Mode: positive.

Spectrum(Title="F1", PrecursorMz=372.2875, Charge="1+", mz_array=np.array([372.2874,114.0922,242.1760,259.2029,355.2604,146.1182,86.0975,227.1767,96.0818,69.0710,129.0919,209.1657,95.0501,83.0504]), intensity_array=np.array([100,40,40,30,15,14,9,9,7,7,6,6,5,5]), ion=["C19H38N3O4+ precursor","C6H12NO+","C13H24NO3+","C13H27N2O3+","C19H35N2O4+","C7H16NO2+","C5H12N+","C12H23N2O2+","C6H10N+","C5H9+","C7H13O2+","C12H21N2O+","C6H7O+","C5H7O+"])
-> Likely formula C19H37N3O4 ([M+H]+, ion C19H38N3O4+). Observed at 4.2 min.

Spectrum(Title="F2", PrecursorMz=348.2185, Charge="1+", mz_array=np.array([348.2189,316.1923,281.1510,228.0670,157.1019,303.1283,331.1208,331.1583,257.1170,317.1955,215.1068,124.1126,229.1229,243.1009]), intensity_array=np.array([100,25,10,5,4,4,4,4,4,4,4,4,4,3]), ion=["C20H30NO4+ precursor","C19H26NO3+","","","C12H13+","","","","","","C14H15O2+","C8H14N+","C15H17O2+",""])
-> The ion is C20H30NO4+. Observed at 5.1 min.

Spectrum(Title="F3", PrecursorMz=307.1668, Charge="1+", mz_array=np.array([307.1673,289.1559,275.1397,290.1404,276.1245,289.1170,290.1043,147.0924,261.1172,230.1184,261.1611,262.1083,173.0969,159.0811]), intensity_array=np.array([100,41,35,13,12,11,9,8,7,7,6,6,6,6]), ion=["C16H23N2O4+ precursor","C16H21N2O3+","C15H19N2O3+","C16H20NO4+","C15H18NO4+","","","C9H11N2+","","C14H16NO2+","C15H21N2O2+","C14H16NO4+","C12H13O+","C11H11O+"])
-> The ion is C16H23N2O4+. Observed at 4.4 min.

Spectrum(Title="F4", PrecursorMz=324.1455, Charge="1+", mz_array=np.array([324.1463,306.1357,307.1278,117.0555,306.0992,124.0764,120.0818,189.0916,114.0922,278.1082,288.1250,220.0964,145.1022,306.1718]), intensity_array=np.array([100,54,35,34,30,26,24,22,20,20,20,19,19,19]), ion=["C16H22NO6+ precursor","C16H20NO5+","","C5H9O3+","","C7H10NO+","C8H10N+","C12H13O2+","C6H12NO+","","C16H18NO4+","","C11H13+",""])
-> The ion is C16H22NO6+. Observed at 4.3 min.

Spectrum(Title="F5", PrecursorMz=169.0869, Charge="1+", mz_array=np.array([111.0450,109.0657,123.0813,127.0761,169.0867,81.0710,69.0347,151.0761,95.0866,99.0814,85.0659,141.0916,79.0554,95.0501]), intensity_array=np.array([100,97,79,69,68,35,31,29,17,17,11,9,8,7]), ion=["C6H7O2+","C7H9O+","","C7H11O2+","C9H13O3+ precursor","C6H9+","C4H5O+","C9H11O2+","C7H11+","C6H11O+","C5H9O+","C8H13O2+","C6H7+","C6H7O+"])
-> The ion is C9H13O3+. Observed at 5.0 min.
Candidates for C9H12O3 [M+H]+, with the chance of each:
  3-methyl-2-(3-oxobutyl)-2H-furan-5-one, CC(=O)CCC1OC(=O)C=C1C, p=0.09
  Epoxyoxophorone, CC1(C)CC(=O)C2OC2(C)C1=O, p=0.04
  2-(3-oxobutyl)cyclopentane-1,3-dione, CC(=O)CCC1C(=O)CCC1=O, p=0.03
  CC(=O)CCC1=C(C)COC1=O (in silico), p=0.03
  other, p=0.81

Spectrum(Title="F6", PrecursorMz=227.1764, Charge="1+", mz_array=np.array([114.0922,227.1757,209.1657,96.0817,113.1082,115.0955,125.0968,69.0710,84.0818,123.0811,97.1021,79.0553,181.0858,189.1130]), intensity_array=np.array([100,17,16,14,7,6,5,4,4,3,3,3,2,2]), ion=["C6H12NO+","C12H23N2O2+ precursor","C12H21N2O+","C6H10N+","C6H13N2+","","C8H13O+","C5H9+","","","","","",""])
-> The ion is C12H23N2O2+. Observed at 4.5 min.

Spectrum(Title="F7", PrecursorMz=264.1972, Charge="1+", mz_array=np.array([264.1971,121.1020,107.0865,124.1128,149.0968,246.1124,58.0663,231.1141,98.0974,105.0706,97.0657,218.1177,167.1071,219.0993]), intensity_array=np.array([100,17,7,6,6,6,5,5,5,5,5,4,4,4]), ion=["C16H26NO2+ precursor","","C8H11+","C8H14N+","C10H13O+","","C3H8N+","","C6H12N+","C8H9+","C6H9O+","","C10H15O2+",""])
-> The ion is C16H26NO2+. Observed at 4.3 min.

Spectrum(Title="F8", PrecursorMz=289.1770, Charge="1+", mz_array=np.array([86.0975,146.1181,84.0455,99.0450,144.0660,168.1027,272.1500,212.1285,98.0609,257.1292,116.0713,271.1674,271.1078,150.1285]), intensity_array=np.array([100,72,42,37,16,13,10,9,8,7,7,7,7,6]), ion=["C5H12N+","C7H16NO2+","C4H6NO+","C5H7O2+","C6H10NO3+","C9H14NO2+","C13H22NO5+","C11H18NO3+","C5H8NO+","","C5H10NO2+","C13H23N2O4+","","C10H16N+"])
-> Likely formula C13H24N2O5 ([M+H]+, ion C13H25N2O5+). Class: Carboxylic acids and derivatives. Observed at 4.3 min.

Spectrum(Title="F9", PrecursorMz=308.1505, Charge="1+", mz_array=np.array([120.0816,308.1504,180.1028,290.1407,264.2332,276.1212,84.0455,289.1555,275.1403,290.1041,291.1348,121.0658,230.1187,136.0764]), intensity_array=np.array([100,78,50,28,27,20,19,19,19,17,17,14,13,13]), ion=["C8H10N+","C16H22NO5+ precursor","C10H14NO2+","C16H20NO4+","","","C4H6NO+","","","","","C8H9O+","C14H16NO2+","C8H10NO+"])
-> Likely formula C16H21NO5 ([M+H]+, ion C16H22NO5+). Class: Carboxylic acids and derivatives. Observed at 4.5 min.

Spectrum(Title="F10", PrecursorMz=279.1718, Charge="1+", mz_array=np.array([120.0816,279.1726,86.0975,261.1241,246.1128,234.1132,262.1453,262.1089,247.1112,149.0241,261.1610,216.1021,188.1072,248.1296]), intensity_array=np.array([100,55,53,17,16,14,14,13,12,11,10,9,8,8]), ion=["C8H10N+","C15H23N2O3+ precursor","C5H12N+","","","C13H16NO3+","C15H20NO3+","","","C8H5O3+","C15H21N2O2+","C13H14NO2+","C12H14NO+","C14H18NO3+"])
-> Likely formula C15H22N2O3 ([M+H]+, ion C15H23N2O3+). Observed at 4.2 min.

Spectrum(Title="F11", PrecursorMz=326.1615, Charge="1+", mz_array=np.array([326.1613,280.1556,308.1146,80.0506,95.0866,161.0967,175.1127,203.1073,114.0921,74.0248,266.1039,207.1394,133.1016,308.1513]), intensity_array=np.array([100,88,29,27,26,24,22,20,19,19,18,17,17,17]), ion=["C16H24NO6+ precursor","C15H22NO4+","","C5H6N+","C7H11+","C11H13O+","C12H15O+","C13H15O2+","C6H12NO+","C2H4NO2+","C13H16NO5+","C13H19O2+","","C16H22NO5+"])
-> Likely formula C16H23NO6 ([M+H]+, ion C16H24NO6+). Observed at 4.2 min.
Candidates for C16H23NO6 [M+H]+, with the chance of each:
  COC(=O)CC1C(C(C)=CC=CC(C)C(=O)O)CNC1C(=O)O (in silico), p=0.09
  CC(=CC=CC(C)(C)C(=O)O)C1CNC(C(=O)O)C1CC(=O)O, p=0.06
  COC(=O)C(C)C=CC=C(C)C1CNC(C(=O)O)C1CC(=O)O (in silico), p=0.03
  other, p=0.82

Spectrum(Title="F12", PrecursorMz=316.2136, Charge="1+", mz_array=np.array([102.0923,316.2167,123.1176,86.0975,157.1342,81.0710,84.0819,62.0612,115.0398,185.1298,128.1078,299.1010,132.1022,95.0865]), intensity_array=np.array([100,26,22,22,12,9,6,6,5,5,5,3,3,3]), ion=["C5H12NO+","C16H30NO5+ precursor","C9H15+","C5H12N+","","C6H9+","C5H10N+","C2H8NO+","C5H7O3+","","C7H14NO+","","",""])
-> Likely formula C16H29NO5 ([M+H]+, ion C16H30NO5+). Observed at 4.1 min.
Candidates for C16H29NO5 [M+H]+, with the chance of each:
  COC(=O)CCC(=O)OCCN1C(C)(C)CC(O)CC1(C)C, p=0.10
  CC1(C)CC(OC(=O)CCCC(=O)O)CC(C)(C)N1CCO (in silico), p=0.04
  COC(=O)CCC(=O)OC1CC(C)(C)N(CCO)C(C)(C)C1 (in silico), p=0.04
  other, p=0.82

Spectrum(Title="F13", PrecursorMz=652.4148, Charge="1+", mz_array=np.array([89.0608,133.0867,177.1132,87.0452,107.0713,635.3877,131.0712,86.0976,221.1396,175.0975,90.0641,134.0900,95.0502]), intensity_array=np.array([100,58,18,16,4,4,4,4,3,3,2,2,2]), ion=["C4H9O2+","","C8H17O4+","C4H7O2+","","C28H59O15+","C6H11O3+","","C10H21O5+","C8H15O4+","","",""])
-> Level 3: C28H58O15 | [M+NH4]+ | HO-PEG14-OH or isomer | OCCOCCOCCOCCOCCOCCOCCOCCOCCOCCOCCOCCOCCOCCO. Observed at 4.6 min.

Spectrum(Title="F14", PrecursorMz=222.1499, Charge="1+", mz_array=np.array([222.1496,204.1392,150.0921,190.0867,119.0864,177.0914,107.0864,163.0759,135.0812,121.0656,176.1441,161.0965,204.1027,176.1069]), intensity_array=np.array([100,19,8,5,5,5,5,5,4,4,4,4,4,3]), ion=["C13H20NO2+ precursor","C13H18NO+","C9H12NO+","","C9H11+","C11H13O2+","C8H11+","C10H11O2+","","C8H9O+","C12H18N+","C11H13O+","",""])
-> The ion is C13H20NO2+. Observed at 4.2 min.

Spectrum(Title="F15", PrecursorMz=247.1451, Charge="1+", mz_array=np.array([202.1234,247.1448,230.1181,174.0919,215.1191,187.1124,174.1283,141.0916,188.1068,212.1081,203.1266,124.0766,173.0968,159.1174]), intensity_array=np.array([100,83,33,17,13,10,10,10,9,9,9,8,8,8]), ion=["C13H16NO+","C14H19N2O2+ precursor","C14H16NO2+","C11H12NO+","C13H15N2O+","C13H15O+","C12H16N+","C8H13O2+","","C14H14NO+","","C7H10NO+","C12H13O+","C12H15+"])
-> The ion is C14H19N2O2+. Observed at 5.1 min.

Spectrum(Title="F16", PrecursorMz=453.3460, Charge="1+", mz_array=np.array([453.3456,435.3352,209.1658,114.0922,322.2501,226.1922,228.1607,436.3380,96.0818,210.1499,100.1130,113.1082,340.2598,227.1759]), intensity_array=np.array([100,53,36,30,26,12,10,9,9,9,8,5,5,5]), ion=["C24H45N4O4+ precursor","C24H43N4O3+","C12H21N2O+","C6H12NO+","C18H32N3O2+","C12H24N3O+","C12H22NO3+","","C6H10N+","C12H20NO2+","C6H14N+","C6H13N2+","C18H34N3O3+","C12H23N2O2+"])
-> The ion is C24H45N4O4+. Observed at 4.7 min.

Spectrum(Title="F17", PrecursorMz=323.1616, Charge="1+", mz_array=np.array([323.1623,120.0816,306.1360,305.1512,291.1361,306.1000,176.0932,305.1136,277.1131,260.1284,124.0762,278.1365,231.1000,189.0906]), intensity_array=np.array([100,42,41,34,31,26,25,24,22,20,19,18,18,17]), ion=["C16H23N2O5+ precursor","C8H10N+","C16H20NO5+","C16H21N2O4+","C15H19N2O4+","","C7H14NO4+","","","C15H18NO3+","C7H10NO+","","C9H15N2O5+",""])
-> Likely formula C16H22N2O5 ([M+H]+, ion C16H23N2O5+). Observed at 4.3 min.

Spectrum(Title="F18", PrecursorMz=306.2080, Charge="1+", mz_array=np.array([306.2090,206.1185,149.0604,166.0873,289.1172,288.1268,278.1393,164.0712,218.1189,201.0917,173.0970,261.1165,215.1068,275.1412]), intensity_array=np.array([100,40,36,14,12,11,10,10,10,10,9,9,8,8]), ion=["C18H28NO3+ precursor","C12H16NO2+","C9H9O2+","C9H12NO2+","","","","C9H10NO2+","C13H16NO2+","","C12H13O+","","",""])
-> The ion is C18H28NO3+. Observed at 5.0 min.

Spectrum(Title="F19", PrecursorMz=170.1184, Charge="1+", mz_array=np.array([97.1022,125.0968,107.0865,170.1183,83.0866,112.0766,124.1128,55.0554,111.0449,142.1233,79.0553,135.0811,67.0554,81.0710]), intensity_array=np.array([100,98,86,85,74,69,54,42,42,40,40,37,31,25]), ion=["C7H13+","C8H13O+","C8H11+","C9H16NO2+ precursor","C6H11+","C6H10NO+","C8H14N+","C4H7+","C6H7O2+","C8H16NO+","C6H7+","","C5H7+","C6H9+"])
-> The ion is C9H16NO2+. Observed at 4.2 min.

Spectrum(Title="F20", PrecursorMz=239.1037, Charge="1+", mz_array=np.array([239.1039,161.0717,207.0776,221.0943,221.2022,165.1395,179.0830,180.0898,193.1001,189.0669,208.0621,133.0768,69.0710,222.0773]), intensity_array=np.array([100,21,16,12,12,9,8,6,5,5,4,3,3,3]), ion=["C11H15N2O4+ precursor","C9H9N2O+","C10H11N2O3+","C11H13N2O3+","","","C9H11N2O2+","C9H12N2O2+•","","C10H9N2O2+","C10H10NO4+","C8H9N2+","C5H9+","C11H12NO4+"])
-> The ion is C11H15N2O4+. Observed at 4.9 min.

Spectrum(Title="F21", PrecursorMz=608.3882, Charge="1+", mz_array=np.array([89.0608,133.0867,177.1130,87.0452,591.3600,107.0713,131.0709,221.1392,134.0898,90.0643]), intensity_array=np.array([100,60,19,13,6,4,4,3,2,2]), ion=["C4H9O2+","","C8H17O4+","C4H7O2+","","","","C10H21O5+","",""])
-> C26H54O14, [M+NH4]+: HO-PEG13-OH or an isomer (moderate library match). OCCOCCOCCOCCOCCOCCOCCOCCOCCOCCOCCOCCOCCO. Observed at 4.5 min.

Spectrum(Title="F22", PrecursorMz=564.3621, Charge="1+", mz_array=np.array([89.0608,133.0867,177.1130,87.0452,547.3353,107.0713,131.0709,90.0641,221.1394,134.0897]), intensity_array=np.array([100,58,17,11,7,4,3,3,3,2]), ion=["C4H9O2+ from *CCOCCO","","C8H17O4+ from *CCOCCOCCOCCO","C4H7O2+","C24H51O13+","","C6H11O3+","","C10H21O5+ from *CCOCCOCCOCCOCCO",""])
-> C24H50O13, seen as [M+NH4]+. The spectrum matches dodecaethylene glycol, OCCOCCOCCOCCOCCOCCOCCOCCOCCOCCOCCOCCO (MSI level 2). Observed at 4.4 min.

Spectrum(Title="F23", PrecursorMz=250.1815, Charge="1+", mz_array=np.array([59.0503,250.1811,117.0918,57.0347,119.0864,218.1185,234.1861]), intensity_array=np.array([100,52,15,6,4,2,2]), ion=["C3H7O+","C15H24NO2+ precursor","C6H13O2+","C3H5O+","C9H11+","",""])
-> The ion is C15H24NO2+. Observed at 4.9 min.

Spectrum(Title="F24", PrecursorMz=310.1298, Charge="1+", mz_array=np.array([117.0555,292.1195,89.0607,59.0503,278.1011,264.1246,232.0978,246.1137,291.1338,292.0840,124.0766,277.1193,150.0782,293.1511]), intensity_array=np.array([100,44,40,38,23,21,20,19,19,17,16,16,14,13]), ion=["C5H9O3+","C15H18NO5+","C4H9O2+","C3H7O+","","C14H18NO4+","C13H14NO3+","C14H16NO3+","","","C7H10NO+","","",""])
-> Likely formula C15H19NO6 ([M+H]+, ion C15H20NO6+). Observed at 4.2 min.

Spectrum(Title="F25", PrecursorMz=184.0978, Charge="1+", mz_array=np.array([124.0764,184.0977,152.0712,110.0609,138.0918,125.0604,166.0867,123.0812,85.0294,95.0865,97.0657,125.0796,139.0760,99.0450]), intensity_array=np.array([100,59,38,35,18,17,17,8,6,6,6,5,5,5]), ion=["C7H10NO+","C9H14NO3+ precursor","C8H10NO2+","C6H8NO+","C8H12NO+","C7H9O2+","C9H12NO2+","","C4H5O2+","C7H11+","C6H9O+","","C8H11O2+","C5H7O2+"])
-> Likely formula C9H13NO3 ([M+H]+, ion C9H14NO3+). Observed at 4.3 min.

Spectrum(Title="F26", PrecursorMz=275.1403, Charge="1+", mz_array=np.array([275.1397,230.1182,257.1287,258.1130,113.0606,231.1146,122.0609,136.0762,86.0975,204.1396,229.1241,159.1173,187.1119,188.1078]), intensity_array=np.array([100,16,16,13,11,10,10,8,8,8,7,6,6,6]), ion=["C15H19N2O3+ precursor","C14H16NO2+","C15H17N2O2+","C15H16NO3+","C6H9O2+","C13H15N2O2+","C7H8NO+","C8H10NO+","C5H12N+","C13H18NO+","","C12H15+","C13H15O+","C12H14NO+"])
-> Tentative composition C15H19N2O3+. Observed at 4.4 min.

Spectrum(Title="F27", PrecursorMz=340.1411, Charge="1+", mz_array=np.array([88.0404,280.1559,322.1305,266.1031,95.0866,340.1399,248.0928,89.0607,161.0967,322.1671,191.1079,248.1296,189.0916,138.0921]), intensity_array=np.array([100,76,67,61,57,49,46,39,36,36,35,34,32,31]), ion=["C3H6NO2+","","C16H20NO6+","C13H16NO5+","C7H11+","C16H22NO7+ precursor","C13H14NO4+","C4H9O2+","C11H13O+","","C12H15O2+","C14H18NO3+","C12H13O2+","C8H12NO+"])
-> Likely formula C16H21NO7 ([M+H]+, ion C16H22NO7+). Observed at 4.7 min.

Spectrum(Title="F28", PrecursorMz=218.1400, Charge="1+", mz_array=np.array([155.1073,97.0658,155.0715,113.0969,201.1130,147.0558,95.0865,173.0817,173.0970,145.1017,111.0449,159.0813,156.1109,131.0863]), intensity_array=np.array([100,26,13,13,11,10,10,9,9,9,7,7,7,7]), ion=["C9H15O2+","C6H9O+","C8H11O3+","C7H13O+","C10H17O4+","","C7H11+","C8H13O4+","","","C6H7O2+","","",""])
-> The ion is C10H20NO4+. Observed at 5.0 min.

Spectrum(Title="F29", PrecursorMz=275.1403, Charge="1+", mz_array=np.array([257.1300,275.1394,242.1059,229.0975,228.0896,229.1240,212.1079,187.1124,215.1071,258.1338,109.0656,201.0908,159.0813,173.0966]), intensity_array=np.array([100,84,42,27,26,15,13,12,12,10,10,9,9,9]), ion=["C15H17N2O2+","C15H19N2O3+ precursor","C14H14N2O2+•","C13H13N2O2+","C13H12N2O2+•","","C14H14NO+","C13H15O+","C14H15O2+","","C7H9O+","","C11H11O+","C12H13O+"])
-> The ion is C15H19N2O3+. Observed at 4.8 min.

Spectrum(Title="F30", PrecursorMz=262.1201, Charge="1+", mz_array=np.array([262.1203,217.0989,220.0728,234.1251,86.0975,202.0621,69.0710,149.0352,231.1504,229.1348,173.1089,216.1158,217.1227,218.1019]), intensity_array=np.array([100,37,22,18,12,11,11,8,6,5,4,3,3,3]), ion=["C13H16N3O3+ precursor","C12H13N2O2+","C10H10N3O3+","C12H16N3O2+","C5H12N+","C10H8N3O2+","C5H9+","C7H5N2O2+","","","C11H13N2+","","",""])
-> Level 3: C13H15N3O3 | [M+H]+ | Imazapyr or isomer | CC(C)C1(C)N=C(c2ncccc2C(=O)O)NC1=O. Observed at 5.0 min.

Spectrum(Title="F31", PrecursorMz=232.1557, Charge="1+", mz_array=np.array([114.0922,146.1182,214.1445,69.0710,129.0917,232.1548,200.1290,87.0452,96.0818,97.0657,115.0956,79.0552,87.0816,69.0347]), intensity_array=np.array([100,50,22,22,18,13,10,8,8,6,4,3,3,3]), ion=["C6H12NO+","C7H16NO2+","C11H20NO3+","C5H9+","C7H13O2+","C11H22NO4+ precursor","C10H18NO3+","C4H7O2+","C6H10N+","C6H9O+","","","",""])
-> The ion is C11H22NO4+. Observed at 4.4 min.

Spectrum(Title="F32", PrecursorMz=304.1768, Charge="1+", mz_array=np.array([114.0922,286.1664,200.1290,218.1397,87.0451,96.0817,69.0711,115.0956,132.1024,287.1389,115.0762,273.1243,97.0658,69.0346]), intensity_array=np.array([100,16,14,12,9,6,5,5,4,4,4,3,3,3]), ion=["C6H12NO+","C14H24NO5+","C10H18NO3+","C10H20NO4+","C4H7O2+","C6H10N+","C5H9+","","C6H14NO2+","","","","",""])
-> Likely formula C14H25NO6 ([M+H]+, ion C14H26NO6+). Observed at 4.4 min.

Spectrum(Title="F33", PrecursorMz=276.1973, Charge="1+", mz_array=np.array([276.1975,232.1344,130.0870,120.0817,245.1299,190.1235,204.1396,86.0975,259.1099,161.0967,159.1177,70.0663,231.1030,189.0914]), intensity_array=np.array([100,15,13,7,5,4,4,4,3,3,3,3,3,3]), ion=["C17H26NO2+ precursor","C14H18NO2+","C6H12NO2+","C8H10N+","","C12H16NO+","C13H18NO+","C5H12N+","","C11H13O+","C12H15+","C4H8N+","","C12H13O2+"])
-> The ion is C17H26NO2+. Observed at 4.4 min.

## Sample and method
Source given for the study: environmental samples
Extract: PPL solid-phase extraction
Method: laboratory 12
Material: algae extract 45% in marine DOM
Dataset: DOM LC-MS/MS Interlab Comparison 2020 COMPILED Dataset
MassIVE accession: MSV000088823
